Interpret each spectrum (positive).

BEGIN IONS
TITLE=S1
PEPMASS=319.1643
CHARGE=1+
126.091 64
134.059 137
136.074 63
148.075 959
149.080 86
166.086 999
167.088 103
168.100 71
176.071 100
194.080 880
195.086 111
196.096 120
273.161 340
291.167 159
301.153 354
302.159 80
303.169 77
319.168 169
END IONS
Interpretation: Ion C17H23N2O4+, likely [M+H]+ of C17H22N2O4; structure open. Observed at 170 s.
Peak assignments: 126.091: C7H12NO+ | 134.059: C8H8NO+ | 136.074: C8H10NO+ | 148.075: C9H10NO+ | 166.086: C9H12NO2+ | 168.100: C9H14NO2+ | 194.080: C10H12NO3+ | 196.096: C10H14NO3+ | 291.167: C16H23N2O3+ | 301.153: C17H21N2O3+

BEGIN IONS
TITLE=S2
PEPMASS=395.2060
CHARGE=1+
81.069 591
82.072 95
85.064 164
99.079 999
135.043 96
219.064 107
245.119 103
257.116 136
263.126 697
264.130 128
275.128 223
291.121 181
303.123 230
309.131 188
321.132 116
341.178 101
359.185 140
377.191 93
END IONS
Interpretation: Ion C21H31O7+, likely [M+H]+ of C21H30O7; structure open. Observed at 199 s.
Peak assignments: 81.069: C6H9+ | 85.064: C5H9O+ | 99.079: C6H11O+ | 135.043: C8H7O2+ | 219.064: C12H11O4+ | 263.126: C15H19O4+ | 275.128: C16H19O4+ | 291.121: C16H19O5+ | 309.131: C16H21O6+ | 321.132: C17H21O6+ | 359.185: C21H27O5+ | 377.191: C21H29O6+
Ranked candidates for C21H30O7 [M+H]+: CC(C)=CCC1(O)C(=O)C(C(=O)CC(C)C)=C(O)C1(O)C(=O)C=CC(C)(C)O (9%) | CCC(C)C(=O)C1=C(O)C(O)(C(=O)C=CC(C)(C)O)C(O)(CC=C(C)C)C1=O (6%) | other (85%)

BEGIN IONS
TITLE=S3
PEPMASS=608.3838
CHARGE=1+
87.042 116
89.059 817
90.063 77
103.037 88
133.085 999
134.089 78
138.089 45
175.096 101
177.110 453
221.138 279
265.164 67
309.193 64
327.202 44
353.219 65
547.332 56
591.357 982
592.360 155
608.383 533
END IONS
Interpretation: Ion formula C26H58NO14+; adduct and structure open. Class: Organooxygen compounds. Observed at 159 s.
Peak assignments: 89.059: C4H9O2+ | 133.085: C6H13O3+ | 175.096: C8H15O4+ | 177.110: C8H17O4+ | 221.138: C13H19NO2+• | 265.164: C12H25O6+ | 547.332: C24H51O13+ | 591.357: C26H55O14+ | 608.383: C26H58NO14+ precursor

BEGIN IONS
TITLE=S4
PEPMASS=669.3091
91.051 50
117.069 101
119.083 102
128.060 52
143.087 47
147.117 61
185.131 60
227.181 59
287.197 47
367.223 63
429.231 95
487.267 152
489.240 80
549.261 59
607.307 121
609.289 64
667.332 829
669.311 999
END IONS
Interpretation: No annotation. Observed at 261 s.

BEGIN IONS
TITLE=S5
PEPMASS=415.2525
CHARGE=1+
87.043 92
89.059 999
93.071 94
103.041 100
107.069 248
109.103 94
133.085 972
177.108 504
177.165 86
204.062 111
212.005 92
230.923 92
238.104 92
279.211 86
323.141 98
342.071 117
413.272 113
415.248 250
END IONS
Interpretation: Ion formula C18H39O10+; adduct and structure open. Class: Organooxygen compounds. Possibly formed in the source. Observed at 47 s.
Peak assignments: 87.043: C4H7O2+ | 89.059: C4H9O2+ | 107.069: C4H11O3+ | 133.085: C6H13O3+ | 415.248: C18H39O10+ precursor

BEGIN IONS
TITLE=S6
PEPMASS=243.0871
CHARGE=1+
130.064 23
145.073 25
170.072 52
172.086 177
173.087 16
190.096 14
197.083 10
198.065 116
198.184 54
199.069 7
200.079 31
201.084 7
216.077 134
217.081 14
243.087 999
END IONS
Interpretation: C12H10N4O2, seen as [M+H]+. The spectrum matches lumichrome, Cc1cc2nc3nc(O)nc(O)c3nc2cc1C (MSI level 2). Isomers are not excluded. Class: Organoheterocyclic compounds / Pteridines and derivatives. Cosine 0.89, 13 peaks. Observed at 162 s.
Peak assignments: 130.064: C9H8N+ | 172.086: C10H10N3+ | 198.065: C11H8N3O+ | 216.077: C11H10N3O2+ | 243.087: C12H11N4O2+ precursor

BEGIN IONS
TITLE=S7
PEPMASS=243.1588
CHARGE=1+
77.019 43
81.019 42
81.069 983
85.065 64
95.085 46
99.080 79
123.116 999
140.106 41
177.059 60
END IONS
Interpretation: Ion C13H23O4+, likely [M+H]+ of C13H22O4; structure open. Observed at 225 s.
Peak assignments: 81.069: C6H9+ | 85.065: C5H9O+ | 95.085: C7H11+ | 99.080: C6H11O+ | 123.116: C9H15+

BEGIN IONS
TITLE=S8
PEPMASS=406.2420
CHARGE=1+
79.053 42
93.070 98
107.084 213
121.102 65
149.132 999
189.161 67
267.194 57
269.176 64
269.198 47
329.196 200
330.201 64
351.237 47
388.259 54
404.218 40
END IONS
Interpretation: Ion C19H36NO8+, likely [M+NH4]+ of C19H32O8; structure open. Class: Carboxylic acids and derivatives. Observed at 237 s.
Peak assignments: 79.053: C6H7+ | 93.070: C7H9+ | 107.084: C8H11+ | 149.132: C11H17+ | 189.161: C14H21+ | 267.194: C16H27O3+ | 329.196: C17H29O6+ | 351.237: C17H35O7+

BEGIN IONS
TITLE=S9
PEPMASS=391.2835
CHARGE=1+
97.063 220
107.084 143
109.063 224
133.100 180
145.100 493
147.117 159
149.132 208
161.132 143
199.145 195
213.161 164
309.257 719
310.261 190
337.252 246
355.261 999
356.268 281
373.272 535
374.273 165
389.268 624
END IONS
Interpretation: Level 3: C24H38O4 | [M+H]+ | 12-Ketolithocholic acid or isomer | CC(CCC(=O)O)C1CCC2C3CCC4CC(O)CCC4(C)C3CC(=O)C12C. Class: Lipids and lipid-like molecules / Steroids and steroid derivatives. Observed at 231 s.
Peak assignments: 107.084: C8H11+ | 133.100: C10H13+ | 145.100: C11H13+ | 147.117: C11H15+ | 149.132: C11H17+ | 161.132: C12H17+ | 199.145: C15H19+ | 213.161: C16H21+ | 309.257: C23H33+ | 337.252: C24H33O+ | 355.261: C24H35O2+ | 356.268: C24H36O2+• | 373.272: C24H37O3+

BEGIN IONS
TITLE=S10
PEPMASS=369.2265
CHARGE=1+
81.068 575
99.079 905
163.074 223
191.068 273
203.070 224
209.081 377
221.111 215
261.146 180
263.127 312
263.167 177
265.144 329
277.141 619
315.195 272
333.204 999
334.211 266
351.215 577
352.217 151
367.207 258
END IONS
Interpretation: Ion C20H33O6+, likely [M+H]+ of C20H32O6; structure open. Observed at 202 s.
Peak assignments: 81.068: C6H9+ | 99.079: C6H11O+ | 163.074: C10H11O2+ | 191.068: C11H11O3+ | 203.070: C12H11O3+ | 315.195: C20H27O3+ | 333.204: C20H29O4+ | 334.211: C20H30O4+• | 351.215: C20H31O5+

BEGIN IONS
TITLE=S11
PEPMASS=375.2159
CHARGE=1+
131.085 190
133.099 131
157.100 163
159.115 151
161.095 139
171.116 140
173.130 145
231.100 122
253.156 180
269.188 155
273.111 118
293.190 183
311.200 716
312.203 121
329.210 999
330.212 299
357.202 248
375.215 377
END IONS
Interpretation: Ion formula C22H31O5+; adduct and structure open. Observed at 170 s.
Peak assignments: 131.085: C10H11+ | 157.100: C12H13+ | 159.115: C12H15+ | 161.095: C11H13O+ | 171.116: C13H15+ | 173.130: C13H17+ | 231.100: C14H15O3+ | 253.156: C18H21O+ | 269.188: C19H25O+ | 273.111: C16H17O4+ | 293.190: C21H25O+ | 311.200: C21H27O2+ | 329.210: C21H29O3+ | 357.202: C22H29O4+ | 375.215: C22H31O5+ precursor

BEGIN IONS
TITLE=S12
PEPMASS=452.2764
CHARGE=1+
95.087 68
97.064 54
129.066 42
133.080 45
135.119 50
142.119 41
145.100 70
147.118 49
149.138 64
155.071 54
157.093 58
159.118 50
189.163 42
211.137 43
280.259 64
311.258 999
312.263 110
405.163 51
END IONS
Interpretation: Lipid: LPE 16:1 (C21H42NO7P, [M+H]+). Observed at 259 s.
Peak assignments: 97.064: C6H9O+ | 145.100: C11H13+ | 189.163: C14H21+ | 311.258: C19H35O3+

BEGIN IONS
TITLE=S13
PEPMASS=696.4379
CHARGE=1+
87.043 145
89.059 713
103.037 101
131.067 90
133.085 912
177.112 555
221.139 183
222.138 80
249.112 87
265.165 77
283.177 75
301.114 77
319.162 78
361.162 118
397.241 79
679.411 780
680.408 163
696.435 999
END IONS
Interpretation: Ion formula C30H66NO16+; adduct and structure open. Class: Organooxygen compounds. Observed at 161 s.
Peak assignments: 87.043: C4H7O2+ | 89.059: C4H9O2+ | 133.085: C6H13O3+ | 221.139: C13H19NO2+• | 361.162: C20H25O6+ | 679.411: C30H63O16+ | 696.435: C30H66NO16+ precursor

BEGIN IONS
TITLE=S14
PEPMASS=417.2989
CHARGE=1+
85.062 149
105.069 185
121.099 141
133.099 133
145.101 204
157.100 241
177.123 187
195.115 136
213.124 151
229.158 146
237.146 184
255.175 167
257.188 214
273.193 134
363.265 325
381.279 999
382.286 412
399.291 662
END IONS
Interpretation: Ion formula C26H41O4+; adduct and structure open. Observed at 205 s.
Peak assignments: 105.069: C8H9+ | 133.099: C10H13+ | 145.101: C11H13+ | 157.100: C12H13+ | 195.115: C15H15+ | 229.158: C16H21O+ | 237.146: C14H21O3+ | 257.188: C18H25O+ | 363.265: C26H35O+ | 381.279: C26H37O2+ | 382.286: C26H38O2+•
Ranked candidates for C26H40O4 [M+H]+: CC=C1C(=O)C2C(CCC3(C)C(C(C)CCC(=O)O)CCC23)C2(C)CCC(O)CC12 (20%) | other (80%)

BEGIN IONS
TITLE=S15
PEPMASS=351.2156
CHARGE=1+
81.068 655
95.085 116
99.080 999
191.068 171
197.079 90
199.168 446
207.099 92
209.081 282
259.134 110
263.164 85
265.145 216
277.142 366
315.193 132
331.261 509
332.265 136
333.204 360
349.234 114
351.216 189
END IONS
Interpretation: Ion C20H31O5+, likely [M+H]+ of C20H30O5; structure open. Observed at 260 s.
Peak assignments: 95.085: C7H11+ | 99.080: C6H11O+ | 191.068: C11H11O3+ | 197.079: C10H13O4+ | 199.168: C12H23O2+ | 207.099: C12H15O3+ | 209.081: C11H13O4+ | 277.142: C16H21O4+ | 315.193: C20H27O3+ | 333.204: C20H29O4+ | 351.216: C20H31O5+ precursor
Ranked candidates for C20H30O5 [M+H]+: CC(C)=CCC(O)C1(O)C(O)=C(C(=O)C(C)C)C(=O)C1CC=C(C)C (30%) | other (70%)

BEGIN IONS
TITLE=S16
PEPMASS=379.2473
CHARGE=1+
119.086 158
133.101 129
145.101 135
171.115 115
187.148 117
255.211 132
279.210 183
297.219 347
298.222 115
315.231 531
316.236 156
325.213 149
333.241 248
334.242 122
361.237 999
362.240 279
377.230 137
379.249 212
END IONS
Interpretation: Ion C22H35O5+, likely [M+H]+ of C22H34O5; structure open. Observed at 181 s.
Peak assignments: 133.101: C10H13+ | 171.115: C13H15+ | 187.148: C14H19+ | 279.210: C21H27+ | 297.219: C21H29O+ | 315.231: C21H31O2+ | 325.213: C22H29O2+ | 333.241: C21H33O3+ | 361.237: C22H33O4+ | 379.249: C22H35O5+ precursor

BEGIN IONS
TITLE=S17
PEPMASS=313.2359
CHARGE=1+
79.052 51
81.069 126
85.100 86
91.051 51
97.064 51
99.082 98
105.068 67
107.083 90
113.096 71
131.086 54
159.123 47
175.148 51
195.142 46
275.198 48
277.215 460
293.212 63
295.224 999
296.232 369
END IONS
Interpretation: Ion C18H33O4+, likely [M+H]+ of C18H32O4; structure open. Observed at 238 s.
Peak assignments: 81.069: C6H9+ | 85.100: C6H13+ | 97.064: C6H9O+ | 113.096: C7H13O+ | 131.086: C10H11+ | 277.215: C18H29O2+ | 295.224: C18H31O3+

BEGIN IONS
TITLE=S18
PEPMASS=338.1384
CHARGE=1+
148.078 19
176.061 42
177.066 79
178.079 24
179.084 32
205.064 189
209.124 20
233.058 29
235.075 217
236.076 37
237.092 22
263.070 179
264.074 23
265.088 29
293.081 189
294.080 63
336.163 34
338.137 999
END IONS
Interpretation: Ion formula C20H20NO4+; adduct and structure open. Class: 6,6a-secoaporphines. Observed at 169 s.
Peak assignments: 176.061: C14H8+• | 179.084: C14H11+ | 205.064: C15H9O+ | 233.058: C16H9O2+ | 235.075: C16H11O2+ | 263.070: C17H11O3+ | 265.088: C20H11N+• | 338.137: C20H20NO4+ precursor

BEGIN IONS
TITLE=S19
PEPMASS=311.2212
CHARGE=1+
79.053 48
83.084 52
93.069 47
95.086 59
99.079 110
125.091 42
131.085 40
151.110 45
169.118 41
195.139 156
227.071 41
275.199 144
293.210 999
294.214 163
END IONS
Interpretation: Ion formula C18H31O4+; adduct and structure open. Observed at 253 s.
Peak assignments: 93.069: C7H9+ | 95.086: C7H11+ | 99.079: C6H11O+ | 131.085: C10H11+ | 151.110: C10H15O+ | 275.199: C18H27O2+ | 293.210: C18H29O3+

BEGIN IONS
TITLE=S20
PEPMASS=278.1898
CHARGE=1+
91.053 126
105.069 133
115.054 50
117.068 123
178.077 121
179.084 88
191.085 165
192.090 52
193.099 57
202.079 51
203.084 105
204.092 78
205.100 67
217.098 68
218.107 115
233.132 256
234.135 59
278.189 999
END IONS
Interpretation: Ion formula C20H24N+; adduct and structure open. Class: Dibenzocycloheptenes. Observed at 199 s.
Peak assignments: 91.053: C7H7+ | 105.069: C8H9+ | 115.054: C9H7+ | 117.068: C9H9+ | 178.077: C14H10+• | 179.084: C14H11+ | 191.085: C15H11+ | 204.092: C16H12+• | 205.100: C16H13+ | 218.107: C17H14+• | 233.132: C18H17+ | 278.189: C20H24N+ precursor

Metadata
Species: Homo sapiens
Mass spectrometer: maXis
Extract: 90% ethanol
Material: feces (swab extract)
Project: AMG 500 09202016
Accession: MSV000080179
